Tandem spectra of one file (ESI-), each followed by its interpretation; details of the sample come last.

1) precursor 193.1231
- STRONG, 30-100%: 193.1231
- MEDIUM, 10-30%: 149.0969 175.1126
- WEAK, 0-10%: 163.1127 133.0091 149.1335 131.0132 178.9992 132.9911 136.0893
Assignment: Likely formula C12H18O2 ([M-H]-, ion C12H17O2-). Confidence 0.96.

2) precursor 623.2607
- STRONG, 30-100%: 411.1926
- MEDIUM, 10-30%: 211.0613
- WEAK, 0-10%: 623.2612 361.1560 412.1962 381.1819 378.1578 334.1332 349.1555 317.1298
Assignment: Assigned ions: 411.1926 C23H27N2O5-, 381.1819 C22H25N2O4-, 361.1560 C22H21N2O3-, 211.0613 C10H11O5-. Likely formula C33H40N2O10 ([M-H]-, ion C33H39N2O10-). Confidence 0.95.

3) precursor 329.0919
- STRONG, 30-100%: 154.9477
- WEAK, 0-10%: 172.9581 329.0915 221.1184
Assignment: Unassigned.

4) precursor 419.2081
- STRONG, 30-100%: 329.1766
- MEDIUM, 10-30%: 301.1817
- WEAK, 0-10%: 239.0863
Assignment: The ion is C23H31O7-. Likely class: Steroids and steroid derivatives. Confidence 0.99.
Possible structures (probability): CC(O)C(=O)C1(O)CCC2C3CCC4=CC(=O)C=CC4(C)C3C(O)CC21C as [M+HCOO]- (0.30); Cortisone, CC12CCC(=O)C=C1CCC1C2C(=O)CC2(C)C1CCC2(O)C(=O)CO as [M+CH3COO]- (0.16); other (0.54)

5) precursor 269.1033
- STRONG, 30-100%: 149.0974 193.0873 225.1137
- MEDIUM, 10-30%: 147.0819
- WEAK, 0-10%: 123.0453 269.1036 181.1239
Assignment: Peaks explained: 193.0873 C11H13O3-, 149.0974 C10H13O-. Likely formula C13H18O6 ([M-H]-, ion C13H17O6-). Confidence 0.98.

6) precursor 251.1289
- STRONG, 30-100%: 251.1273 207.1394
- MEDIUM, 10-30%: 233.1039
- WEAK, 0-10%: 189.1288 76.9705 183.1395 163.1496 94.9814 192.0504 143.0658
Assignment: Likely formula C14H20O4 ([M-H]-, ion C14H19O4-). Confidence 0.92.
Possible structures for C14H20O4 [M-H]- (probability): CC(C)=CCC=C1CCC(C(=O)O)C(C(=O)O)C1 (0.09); 2-[3-(carboxymethyl)-1-adamantyl]acetic acid, O=C(O)CC12CC3CC(C1)CC(CC(=O)O)(C3)C2 (0.06); CC(C)=CC1C=C(C)C(C)C(C(=O)O)C1C(=O)O (0.04); other (0.81)

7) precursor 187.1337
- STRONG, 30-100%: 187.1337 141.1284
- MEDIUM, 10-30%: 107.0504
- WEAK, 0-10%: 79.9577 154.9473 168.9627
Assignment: Main product ions: 141.1284 C9H17O-, 107.0504 C7H7O-. The ion is C10H19O3-. Likely class: Fatty Acyls. Confidence 1.00.

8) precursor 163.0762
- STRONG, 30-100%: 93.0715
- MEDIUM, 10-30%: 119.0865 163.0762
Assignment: Likely formula C10H12O2 ([M-H]-, ion C10H11O2-). Confidence 0.95.

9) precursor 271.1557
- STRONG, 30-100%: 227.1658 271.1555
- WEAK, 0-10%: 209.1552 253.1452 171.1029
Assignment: The ion is C14H23O5-. Confidence 0.92.
Possible structures for C14H24O5 [M-H]- (probability): 8-[5-(carboxymethyl)oxolan-2-yl]octanoic acid, O=C(O)CCCCCCCC1CCC(CC(=O)O)O1 (0.26); other (0.74)

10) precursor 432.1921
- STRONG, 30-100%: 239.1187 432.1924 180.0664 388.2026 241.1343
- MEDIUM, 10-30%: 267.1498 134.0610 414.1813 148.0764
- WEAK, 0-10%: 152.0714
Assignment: Likely formula C25H27N3O4 ([M-H]-, ion C25H26N3O4-). Confidence 0.99.

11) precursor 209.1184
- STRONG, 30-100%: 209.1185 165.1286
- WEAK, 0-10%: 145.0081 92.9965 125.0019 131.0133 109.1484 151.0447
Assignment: Likely formula C12H18O3 ([M-H]-, ion C12H17O3-). Confidence 0.95.
Possible structures for C12H18O3 [M-H]- (probability): 4-hydroxy-6-heptylpyran-2-one, CCCCCCCc1cc(O)cc(=O)o1 (0.12); 3-[(E)-oct-1-enyl]oxolane-2,5-dione, CCCCCCC=CC1CC(=O)OC1=O (0.05); other (0.83)

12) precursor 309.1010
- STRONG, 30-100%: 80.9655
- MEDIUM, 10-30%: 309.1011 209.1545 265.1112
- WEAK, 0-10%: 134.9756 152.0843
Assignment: Assigned ions: 265.1112 C11H21O5S-, 134.9756 C3H3O4S-, 80.9655 HO3S-. Likely formula C12H22O7S ([M-H]-, ion C12H21O7S-). Likely class: Fatty Acyls. Confidence 0.97.

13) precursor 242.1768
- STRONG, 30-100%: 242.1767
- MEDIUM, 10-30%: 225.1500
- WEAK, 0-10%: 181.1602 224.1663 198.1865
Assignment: Peaks explained: 225.1500 C13H21O3-, 181.1602 C12H21O-. Likely formula C13H25NO3 ([M-H]-, ion C13H24NO3-). Likely class: Fatty Acyls. Confidence 1.00.
Possible structures for C13H25NO3 [M-H]- (probability): 13-amino-13-oxotridecanoic acid, NC(=O)CCCCCCCCCCCC(=O)O (in silico) (0.17); other (0.83)

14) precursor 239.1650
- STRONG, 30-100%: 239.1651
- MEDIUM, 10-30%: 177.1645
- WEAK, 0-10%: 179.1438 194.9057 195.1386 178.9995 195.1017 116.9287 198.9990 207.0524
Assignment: The ion is C14H23O3-. Confidence 0.97.

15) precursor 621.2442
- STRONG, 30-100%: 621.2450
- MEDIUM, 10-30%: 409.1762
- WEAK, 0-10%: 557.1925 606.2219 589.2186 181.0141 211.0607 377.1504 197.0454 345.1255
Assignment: Likely formula C33H38N2O10 ([M-H]-, ion C33H37N2O10-). Likely class: Corynanthean-type alkaloids. Confidence 0.98.

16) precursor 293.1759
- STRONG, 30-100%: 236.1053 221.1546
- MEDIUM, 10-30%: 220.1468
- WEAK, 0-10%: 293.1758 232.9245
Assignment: Likely formula C17H26O4 ([M-H]-, ion C17H25O4-). Confidence 0.99.
Possible structures for C17H26O4 [M-H]- (probability): CC(C)(C)C1=CC(O)(CCC(=O)O)C=C(C(C)(C)C)C1=O (0.37); CCOC(=O)C1=CC(O)(C(C)(C)C)C(=O)C(C(C)(C)C)=C1 (0.04); (3,5-ditert-butyl-4-hydroxyphenyl) 3-hydroxypropanoate, CC(C)(C)c1cc(OC(=O)CCO)cc(C(C)(C)C)c1O (0.04); other (0.55)

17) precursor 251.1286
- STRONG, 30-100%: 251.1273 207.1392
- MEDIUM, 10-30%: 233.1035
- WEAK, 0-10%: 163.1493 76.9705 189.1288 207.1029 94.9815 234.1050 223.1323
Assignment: Peaks explained: 207.1392 C13H19O2-, 189.1288 C13H17O-, 163.1493 C12H19-. Likely formula C14H20O4 ([M-H]-, ion C14H19O4-). Confidence 0.91.
Possible structures for C14H20O4 [M-H]- (probability): CC(C)=CCC=C1CCC(C(=O)O)C(C(=O)O)C1 (0.09); 2-[3-(carboxymethyl)-1-adamantyl]acetic acid, O=C(O)CC12CC3CC(C1)CC(CC(=O)O)(C3)C2 (0.06); CC(C)=CC1C=C(C)C(C)C(C(=O)O)C1C(=O)O (0.04); other (0.81)

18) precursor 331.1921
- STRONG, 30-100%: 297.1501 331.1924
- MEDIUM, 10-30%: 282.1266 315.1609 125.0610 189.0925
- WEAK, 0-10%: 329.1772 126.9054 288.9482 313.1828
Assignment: Assigned ions: 315.1609 C19H23O4-, 297.1501 C19H21O3-, 189.0925 C12H13O2-, 125.0610 C7H9O2-. Likely formula C20H28O4 ([M-H]-, ion C20H27O4-). Confidence 0.96.

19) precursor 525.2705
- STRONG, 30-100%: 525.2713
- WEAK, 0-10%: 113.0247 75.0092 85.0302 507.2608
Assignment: Likely formula C27H42O10 ([M-H]-, ion C27H41O10-). Confidence 0.99.

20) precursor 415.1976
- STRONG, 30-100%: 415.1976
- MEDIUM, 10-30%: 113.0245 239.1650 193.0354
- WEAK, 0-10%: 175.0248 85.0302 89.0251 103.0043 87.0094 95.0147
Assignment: The ion is C20H31O9-. Confidence 0.98.
